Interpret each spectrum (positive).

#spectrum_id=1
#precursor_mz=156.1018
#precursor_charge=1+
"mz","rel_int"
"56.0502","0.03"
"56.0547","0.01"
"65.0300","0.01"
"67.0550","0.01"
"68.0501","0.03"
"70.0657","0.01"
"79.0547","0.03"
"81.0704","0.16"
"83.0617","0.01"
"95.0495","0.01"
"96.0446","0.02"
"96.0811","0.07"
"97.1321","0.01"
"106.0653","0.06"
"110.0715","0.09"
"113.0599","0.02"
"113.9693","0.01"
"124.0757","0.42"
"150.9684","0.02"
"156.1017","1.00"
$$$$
The ion is C8H14NO2+. Estimated probability 0.99. RT = 22 s.
Ranked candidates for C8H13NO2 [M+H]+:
  methyl 7-azabicyclo[2.2.1]heptane-2-carboxylate, COC(=O)C1CC2CCC1N2 0.06
  Pyrrolam B, COC12CCCN1C(=O)CC2 0.04
  methyl 2,3,4,7-tetrahydro-1H-azepine-5-carboxylate, COC(=O)C1=CCNCCC1 0.03
  none of these 0.87
Peak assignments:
  56.0502 C3H6N+
  68.0501 C4H6N+
  79.0547 C6H7+
  81.0704 C6H9+
  96.0446 C5H6NO+
  96.0811 C6H10N+
  106.0653 C7H8N+
  113.0599 C6H9O2+
  124.0757 C7H10NO+
  156.1017 C8H14NO2+ precursor

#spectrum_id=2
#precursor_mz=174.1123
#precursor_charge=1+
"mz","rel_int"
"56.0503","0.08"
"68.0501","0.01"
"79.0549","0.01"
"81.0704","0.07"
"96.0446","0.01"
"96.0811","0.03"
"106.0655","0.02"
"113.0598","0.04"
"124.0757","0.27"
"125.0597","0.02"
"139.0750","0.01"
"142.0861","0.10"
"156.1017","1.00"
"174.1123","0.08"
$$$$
Ion C8H16NO3+, likely [M+H]+ of C8H15NO3; structure open. Estimated probability 0.82. RT = 22 s.
Peak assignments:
  56.0503 C3H6N+
  81.0704 C6H9+
  113.0598 C6H9O2+
  124.0757 C7H10NO+
  142.0861 C7H12NO2+
  156.1017 C8H14NO2+
  174.1123 C8H16NO3+ precursor

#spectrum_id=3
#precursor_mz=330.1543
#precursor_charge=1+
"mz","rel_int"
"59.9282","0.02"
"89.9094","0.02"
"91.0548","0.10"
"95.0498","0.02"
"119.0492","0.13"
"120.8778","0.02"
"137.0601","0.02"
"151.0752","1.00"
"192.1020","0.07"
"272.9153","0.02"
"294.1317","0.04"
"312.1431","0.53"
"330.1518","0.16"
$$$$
Ion C15H24NO7+, likely [M+H]+ of C15H23NO7; structure open. Class: Phenols. Estimated probability 0.98. RT = 25 s.
Ranked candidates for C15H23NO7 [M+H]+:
  COc1cc(CCNC(C=O)C(O)C(O)C(O)CO)ccc1O (in silico) 0.12
  COc1cc(CCNCC2(O)OCC(O)C(O)C2O)ccc1O (in silico) 0.07
  none of these 0.81
Peak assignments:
  91.0548 C7H7+
  119.0492 C8H7O+
  151.0752 C9H11O2+
  192.1020 C11H14NO2+
  312.1431 C15H22NO6+
  330.1518 C15H24NO7+ precursor

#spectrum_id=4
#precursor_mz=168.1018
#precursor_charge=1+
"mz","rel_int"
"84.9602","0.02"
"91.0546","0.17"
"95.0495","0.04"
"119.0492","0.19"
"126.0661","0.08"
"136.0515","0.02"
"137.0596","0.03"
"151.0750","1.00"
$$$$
C9H13NO2, seen as [M+H]+. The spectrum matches 3-methoxytyramine, COc1cc(CCN)ccc1O (MSI level 2). RT = 26 s.
Peak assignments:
  91.0546 C7H7+ benzyl/tropylium
  95.0495 C6H7O+
  119.0492 C8H7O+
  137.0596 C8H9O2+
  151.0750 C9H11O2+

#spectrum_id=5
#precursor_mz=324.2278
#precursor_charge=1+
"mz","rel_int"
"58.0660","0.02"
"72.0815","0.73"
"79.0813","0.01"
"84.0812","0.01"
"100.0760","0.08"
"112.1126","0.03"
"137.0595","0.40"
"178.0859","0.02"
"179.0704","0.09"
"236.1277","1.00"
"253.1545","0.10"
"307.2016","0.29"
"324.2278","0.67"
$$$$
Ion C17H30N3O3+, likely [M+H]+ of C17H29N3O3; structure open. Estimated probability 0.99. RT = 31 s.
Ranked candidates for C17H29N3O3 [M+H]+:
  COc1cc(CCC(=O)NCCCNCCCCN)ccc1O (in silico) 0.19
  COc1cc(CCC(=O)NCCCCNCCCN)ccc1O (in silico) 0.03
  none of these 0.78
Peak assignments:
  72.0815 C4H10N+
  100.0760 C5H10NO+
  137.0595 C8H9O2+
  179.0704 C10H11O3+
  236.1277 C13H18NO3+
  253.1545 C13H21N2O3+
  307.2016 C17H27N2O3+
  324.2278 C17H30N3O3+ precursor

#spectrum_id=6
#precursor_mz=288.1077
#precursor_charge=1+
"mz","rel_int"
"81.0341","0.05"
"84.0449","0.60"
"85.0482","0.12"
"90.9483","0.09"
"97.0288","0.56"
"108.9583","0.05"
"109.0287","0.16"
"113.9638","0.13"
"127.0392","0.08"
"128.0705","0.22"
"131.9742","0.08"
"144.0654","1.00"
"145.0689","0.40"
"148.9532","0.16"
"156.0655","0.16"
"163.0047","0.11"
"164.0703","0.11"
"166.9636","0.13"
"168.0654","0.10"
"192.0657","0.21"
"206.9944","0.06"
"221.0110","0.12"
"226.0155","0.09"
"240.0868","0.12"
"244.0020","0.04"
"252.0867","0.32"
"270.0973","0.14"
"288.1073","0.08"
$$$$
The ion is C12H18NO7+. Estimated probability 0.96. RT = 31 s.
Peak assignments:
  81.0341 C5H5O+
  84.0449 C4H6NO+
  97.0288 C5H5O2+
  109.0287 C6H5O2+
  127.0392 C6H7O3+
  128.0705 C6H10NO2+
  144.0654 C6H10NO3+
  156.0655 C7H10NO3+
  164.0703 C9H10NO2+
  168.0654 C8H10NO3+
  192.0657 C10H10NO3+
  240.0868 C11H14NO5+
  252.0867 C12H14NO5+
  270.0973 C12H16NO6+
  288.1073 C12H18NO7+ precursor

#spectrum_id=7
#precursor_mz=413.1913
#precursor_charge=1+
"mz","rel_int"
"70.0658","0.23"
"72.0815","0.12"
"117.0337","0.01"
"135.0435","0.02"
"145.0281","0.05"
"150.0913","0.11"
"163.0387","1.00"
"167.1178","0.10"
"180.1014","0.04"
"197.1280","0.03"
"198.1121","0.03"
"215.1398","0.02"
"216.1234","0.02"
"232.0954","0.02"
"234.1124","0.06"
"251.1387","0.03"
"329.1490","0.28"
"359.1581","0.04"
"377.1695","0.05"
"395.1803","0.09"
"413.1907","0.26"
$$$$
Ion C19H29N2O8+, likely [M+H]+ of C19H28N2O8; structure open. Estimated probability 0.97. RT = 36 s.
Ranked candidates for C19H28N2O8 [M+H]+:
  O=C(C=Cc1ccc(O)c(O)c1)NCCCCNCC(=O)C(O)C(O)C(O)CO (in silico) 0.17
  none of these 0.83
Peak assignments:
  70.0658 C4H8N+
  72.0815 C4H10N+
  145.0281 C9H5O2+
  150.0913 C9H12NO+
  163.0387 C9H7O3+
  167.1178 C9H15N2O+
  234.1124 C13H16NO3+
  329.1490 C18H21N2O4+
  377.1695 C19H25N2O6+
  395.1803 C19H27N2O7+
  413.1907 C19H29N2O8+ precursor

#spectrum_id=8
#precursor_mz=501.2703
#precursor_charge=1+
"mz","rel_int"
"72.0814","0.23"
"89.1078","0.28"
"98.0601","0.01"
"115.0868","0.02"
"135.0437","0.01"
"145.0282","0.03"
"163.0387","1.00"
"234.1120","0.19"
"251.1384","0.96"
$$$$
The ion is C26H37N4O6+. Class: Cinnamic acids and derivatives. Estimated probability 0.97. RT = 37 s.
Peak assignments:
  72.0814 C4H10N+
  89.1078 C4H13N2+
  163.0387 C9H7O3+
  234.1120 C13H16NO3+
  251.1384 C13H19N2O3+

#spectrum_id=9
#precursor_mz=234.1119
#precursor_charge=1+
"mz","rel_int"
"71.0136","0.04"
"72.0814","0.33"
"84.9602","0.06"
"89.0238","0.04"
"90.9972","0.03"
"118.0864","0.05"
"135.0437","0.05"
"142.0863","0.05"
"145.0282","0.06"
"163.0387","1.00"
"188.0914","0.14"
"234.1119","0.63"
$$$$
Best ion formula, uncertain: C13H16NO3+. Another ion of the same compound would help confirm this. Estimated probability 0.89. RT = 37 s.
Peak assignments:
  71.0136 C3H3O2+
  72.0814 C4H10N+
  89.0238 C3H5O3+
  118.0864 C5H12NO2+
  135.0437 C8H7O2+
  142.0863 C7H12NO2+
  145.0282 C9H5O2+
  163.0387 C9H7O3+
  234.1119 C13H16NO3+ precursor

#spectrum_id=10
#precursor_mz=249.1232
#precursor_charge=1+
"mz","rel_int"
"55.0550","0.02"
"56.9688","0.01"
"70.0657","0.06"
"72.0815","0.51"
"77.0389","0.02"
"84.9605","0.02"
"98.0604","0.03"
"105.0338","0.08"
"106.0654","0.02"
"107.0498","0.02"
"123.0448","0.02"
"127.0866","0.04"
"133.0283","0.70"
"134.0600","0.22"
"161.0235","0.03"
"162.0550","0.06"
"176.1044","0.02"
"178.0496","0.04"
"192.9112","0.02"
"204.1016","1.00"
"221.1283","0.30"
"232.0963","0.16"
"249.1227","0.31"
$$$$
The ion is C13H17N2O3+. Estimated probability 0.98. RT = 37 s.
Ranked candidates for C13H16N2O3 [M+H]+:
  NCCCCNC(=O)C=CC1=CC(=O)C(=O)C=C1 (in silico) 0.17
  none of these 0.83
Peak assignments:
  70.0657 C4H8N+
  72.0815 C4H10N+
  105.0338 C7H5O+
  127.0866 C6H11N2O+
  133.0283 C8H5O2+
  134.0600 C8H8NO+
  162.0550 C9H8NO2+
  204.1016 C12H14NO2+
  221.1283 C12H17N2O2+
  232.0963 C13H14NO3+
  249.1227 C13H17N2O3+ precursor

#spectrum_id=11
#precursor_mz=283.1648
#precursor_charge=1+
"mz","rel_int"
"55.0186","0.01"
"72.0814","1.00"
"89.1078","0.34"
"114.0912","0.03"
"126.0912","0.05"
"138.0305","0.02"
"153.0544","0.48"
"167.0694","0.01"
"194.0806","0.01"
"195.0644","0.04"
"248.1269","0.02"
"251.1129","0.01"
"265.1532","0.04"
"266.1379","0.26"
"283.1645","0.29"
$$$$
Ion C14H23N2O4+, likely [M+H]+ of C14H22N2O4; structure open. Class: Phenols. Estimated probability 1.00. RT = 39 s.
Peak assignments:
  72.0814 C4H10N+
  89.1078 C4H13N2+
  126.0912 C7H12NO+
  153.0544 C8H9O3+
  266.1379 C14H20NO4+
  283.1645 C14H23N2O4+ precursor

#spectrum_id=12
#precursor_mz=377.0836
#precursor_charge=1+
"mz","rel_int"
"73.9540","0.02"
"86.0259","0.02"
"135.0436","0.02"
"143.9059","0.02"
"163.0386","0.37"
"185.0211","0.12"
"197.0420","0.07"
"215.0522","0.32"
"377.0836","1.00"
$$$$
The ion is C16H18NaO9+. Class: Organooxygen compounds. Possibly formed in the source. Estimated probability 0.99. RT = 41 s.
Peak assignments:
  135.0436 C8H7O2+
  163.0386 C9H7O3+
  185.0211 C9H6NaO3+
  197.0420 C7H10NaO5+
  215.0522 C7H12NaO6+
  377.0836 C16H18NaO9+ precursor

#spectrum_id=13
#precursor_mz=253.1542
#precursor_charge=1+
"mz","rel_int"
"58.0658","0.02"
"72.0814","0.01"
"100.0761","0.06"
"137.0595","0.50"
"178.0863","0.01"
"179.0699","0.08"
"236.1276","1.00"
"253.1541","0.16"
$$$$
Ion C13H21N2O3+, likely [M+H]+ of C13H20N2O3; structure open. Class: Phenols. Estimated probability 0.99. RT = 41 s.
Ranked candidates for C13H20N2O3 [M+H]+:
  COc1cc(CCC(=O)NCCCN)ccc1O (in silico) 0.22
  none of these 0.78
Peak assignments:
  100.0761 C5H10NO+
  137.0595 C8H9O2+
  179.0699 C10H11O3+
  236.1276 C13H18NO3+
  253.1541 C13H21N2O3+ precursor

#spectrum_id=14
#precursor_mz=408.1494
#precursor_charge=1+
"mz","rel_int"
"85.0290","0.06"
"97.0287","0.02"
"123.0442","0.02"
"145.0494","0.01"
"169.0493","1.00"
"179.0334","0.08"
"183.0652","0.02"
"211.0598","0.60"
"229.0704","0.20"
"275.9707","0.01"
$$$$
Ion C16H26NO11+, likely [M+NH4]+ of C16H22O11; structure open. Class: Organooxygen compounds. Estimated probability 0.99. RT = 42 s.
Peak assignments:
  85.0290 C4H5O2+
  169.0493 C8H9O4+
  179.0334 C9H7O4+
  211.0598 C10H11O5+
  229.0704 C10H13O6+

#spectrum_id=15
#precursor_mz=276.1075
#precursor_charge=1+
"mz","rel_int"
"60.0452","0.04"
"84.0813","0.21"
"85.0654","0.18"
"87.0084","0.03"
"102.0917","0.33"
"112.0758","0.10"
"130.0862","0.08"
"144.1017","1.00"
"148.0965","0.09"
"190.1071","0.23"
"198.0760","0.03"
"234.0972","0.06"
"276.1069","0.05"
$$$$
The ion is C11H18NO7+. Class: Carboxylic acids and derivatives. Estimated probability 0.97. RT = 43 s.
Peak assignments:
  84.0813 C5H10N+
  85.0654 C5H9O+
  102.0917 C5H12NO+
  112.0758 C6H10NO+
  130.0862 C6H12NO2+
  144.1017 C7H14NO2+
  148.0965 C6H14NO3+
  190.1071 C8H16NO4+
  234.0972 C9H16NO6+
  276.1069 C11H18NO7+ precursor

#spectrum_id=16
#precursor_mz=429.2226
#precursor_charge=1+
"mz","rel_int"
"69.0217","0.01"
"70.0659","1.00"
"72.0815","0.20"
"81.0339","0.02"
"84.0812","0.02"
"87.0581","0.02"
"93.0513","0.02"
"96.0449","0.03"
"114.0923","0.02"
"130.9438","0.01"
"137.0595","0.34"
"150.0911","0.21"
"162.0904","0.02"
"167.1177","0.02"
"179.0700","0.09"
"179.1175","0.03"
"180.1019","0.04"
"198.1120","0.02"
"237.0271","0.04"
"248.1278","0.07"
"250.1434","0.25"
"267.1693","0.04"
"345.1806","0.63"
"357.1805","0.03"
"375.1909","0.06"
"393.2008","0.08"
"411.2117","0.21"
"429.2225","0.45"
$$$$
Ion C20H33N2O8+, likely [M+H]+ of C20H32N2O8; structure open. Class: Phenols. Estimated probability 0.91. RT = 43 s.
Ranked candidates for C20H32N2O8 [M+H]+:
  COc1cc(CCC(=O)NCCCCNCC(=O)C(O)C(O)C(O)CO)ccc1O (in silico) 0.22
  none of these 0.78
Peak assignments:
  70.0659 C4H8N+
  72.0815 C4H10N+
  137.0595 C8H9O2+
  150.0911 C9H12NO+
  179.0700 C10H11O3+
  248.1278 C14H18NO3+
  250.1434 C14H20NO3+
  345.1806 C19H25N2O4+
  375.1909 C20H27N2O5+
  393.2008 C20H29N2O6+
  411.2117 C20H31N2O7+
  429.2225 C20H33N2O8+ precursor

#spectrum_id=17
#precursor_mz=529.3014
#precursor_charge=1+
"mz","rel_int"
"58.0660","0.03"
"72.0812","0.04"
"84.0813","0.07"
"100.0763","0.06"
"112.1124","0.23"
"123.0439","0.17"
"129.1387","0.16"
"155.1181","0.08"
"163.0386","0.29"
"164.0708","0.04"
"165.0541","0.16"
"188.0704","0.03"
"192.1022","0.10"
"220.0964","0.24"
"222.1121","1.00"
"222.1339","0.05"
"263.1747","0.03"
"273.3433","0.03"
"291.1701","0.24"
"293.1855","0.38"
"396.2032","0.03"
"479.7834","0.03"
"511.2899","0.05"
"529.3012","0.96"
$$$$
Ion C28H41N4O6+, likely [M+H]+ of C28H40N4O6; structure open. Class: Phenols. Estimated probability 1.00. RT = 46 s.
Peak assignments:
  72.0812 C4H10N+
  84.0813 C5H10N+
  100.0763 C5H10NO+
  112.1124 C7H14N+
  123.0439 C7H7O2+
  129.1387 C7H17N2+
  155.1181 C8H15N2O+
  163.0386 C9H7O3+
  164.0708 C9H10NO2+
  165.0541 C9H9O3+
  192.1022 C11H14NO2+
  220.0964 C12H14NO3+
  222.1121 C12H16NO3+
  222.1339 C9H20NO5+
  291.1701 C16H23N2O3+
  293.1855 C16H25N2O3+
  511.2899 C28H39N4O5+
  529.3012 C28H41N4O6+ precursor

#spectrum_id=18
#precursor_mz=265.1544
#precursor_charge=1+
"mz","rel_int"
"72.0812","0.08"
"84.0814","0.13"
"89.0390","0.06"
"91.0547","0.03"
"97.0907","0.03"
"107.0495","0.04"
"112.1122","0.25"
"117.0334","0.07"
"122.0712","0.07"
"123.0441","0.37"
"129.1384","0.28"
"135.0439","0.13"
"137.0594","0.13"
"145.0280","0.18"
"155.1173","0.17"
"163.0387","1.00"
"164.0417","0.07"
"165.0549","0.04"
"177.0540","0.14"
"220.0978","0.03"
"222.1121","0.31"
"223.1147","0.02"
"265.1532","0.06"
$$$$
Ion C14H21N2O3+, likely [M+H]+ of C14H20N2O3; structure open. Estimated probability 0.95. RT = 47 s.
Ranked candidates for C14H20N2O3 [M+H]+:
  N-(5-aminopentyl)-3-(3,4-dihydroxyphenyl)prop-2-enamide, NCCCCCNC(=O)C=Cc1ccc(O)c(O)c1 (in silico) 0.20
  COc1ccc(C=CC(=O)NCCCCN)cc1O 0.07
  none of these 0.73
Peak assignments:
  72.0812 C4H10N+
  84.0814 C5H10N+
  89.0390 C7H5+
  112.1122 C7H14N+
  117.0334 C8H5O+
  123.0441 C7H7O2+
  129.1384 C7H17N2+
  135.0439 C8H7O2+
  137.0594 C8H9O2+
  145.0280 C9H5O2+
  155.1173 C8H15N2O+
  163.0387 C9H7O3+
  177.0540 C10H9O3+
  222.1121 C12H16NO3+
  265.1532 C14H21N2O3+ precursor

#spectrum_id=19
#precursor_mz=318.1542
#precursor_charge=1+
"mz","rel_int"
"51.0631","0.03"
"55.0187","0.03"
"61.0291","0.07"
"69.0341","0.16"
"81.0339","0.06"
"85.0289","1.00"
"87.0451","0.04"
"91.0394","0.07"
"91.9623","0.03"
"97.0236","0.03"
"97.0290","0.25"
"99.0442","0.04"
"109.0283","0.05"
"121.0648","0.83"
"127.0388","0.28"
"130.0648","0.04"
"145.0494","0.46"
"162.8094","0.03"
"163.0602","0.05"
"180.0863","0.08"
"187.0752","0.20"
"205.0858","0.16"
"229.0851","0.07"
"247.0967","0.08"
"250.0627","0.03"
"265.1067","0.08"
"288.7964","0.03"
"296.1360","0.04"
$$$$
C14H20O7, seen as [M+NH4]+. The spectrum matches Salidroside, OCC1OC(OCCc2ccc(O)cc2)C(O)C(O)C1O (MSI level 2). Ambiguous: 2-[4-(2-hydroxyethyl)phenoxy]-6-(hydroxymethyl)oxane-3,4,5-triol (OCCc1ccc(OC2OC(CO)C(O)C(O)C2O)cc1) fits too. RT = 47 s.
Peak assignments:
  55.0187 C3H3O+
  61.0291 C2H5O2+
  69.0341 C4H5O+
  81.0339 C5H5O+
  85.0289 C4H5O2+
  87.0451 C4H7O2+
  91.0394 C3H7O3+
  97.0290 C5H5O2+
  99.0442 C5H7O2+
  109.0283 C6H5O2+
  121.0648 C8H9O+
  127.0388 C6H7O3+
  145.0494 C6H9O4+
  163.0602 C6H11O5+
  187.0752 C12H11O2+
  205.0858 C12H13O3+
  229.0851 C14H13O3+
  247.0967 C14H15O4+

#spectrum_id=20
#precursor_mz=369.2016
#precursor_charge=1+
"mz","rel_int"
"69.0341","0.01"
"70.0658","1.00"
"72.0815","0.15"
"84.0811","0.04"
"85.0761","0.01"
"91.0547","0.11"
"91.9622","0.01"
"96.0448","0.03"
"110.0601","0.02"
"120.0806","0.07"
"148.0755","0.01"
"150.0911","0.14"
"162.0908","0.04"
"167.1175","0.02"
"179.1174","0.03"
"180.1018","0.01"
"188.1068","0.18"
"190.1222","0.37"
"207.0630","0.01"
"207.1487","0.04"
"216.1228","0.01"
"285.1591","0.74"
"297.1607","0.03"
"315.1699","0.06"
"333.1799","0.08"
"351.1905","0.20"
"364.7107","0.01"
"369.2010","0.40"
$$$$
Ion C18H29N2O6+, likely [M+H]+ of C18H28N2O6; structure open. Estimated probability 0.93. RT = 49 s.
Ranked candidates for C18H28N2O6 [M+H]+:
  O=C(Cc1ccccc1)NCCCCNCC(=O)C(O)C(O)C(O)CO (in silico) 0.20
  none of these 0.80
Peak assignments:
  70.0658 C4H8N+
  72.0815 C4H10N+
  91.0547 C7H7+
  120.0806 C8H10N+
  150.0911 C9H12NO+
  188.1068 C12H14NO+
  190.1222 C12H16NO+
  285.1591 C17H21N2O2+
  315.1699 C18H23N2O3+
  333.1799 C18H25N2O4+
  351.1905 C18H27N2O5+
  369.2010 C18H29N2O6+ precursor

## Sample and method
Source: Solanum tuberosum
MS platform: Orbitrap
Run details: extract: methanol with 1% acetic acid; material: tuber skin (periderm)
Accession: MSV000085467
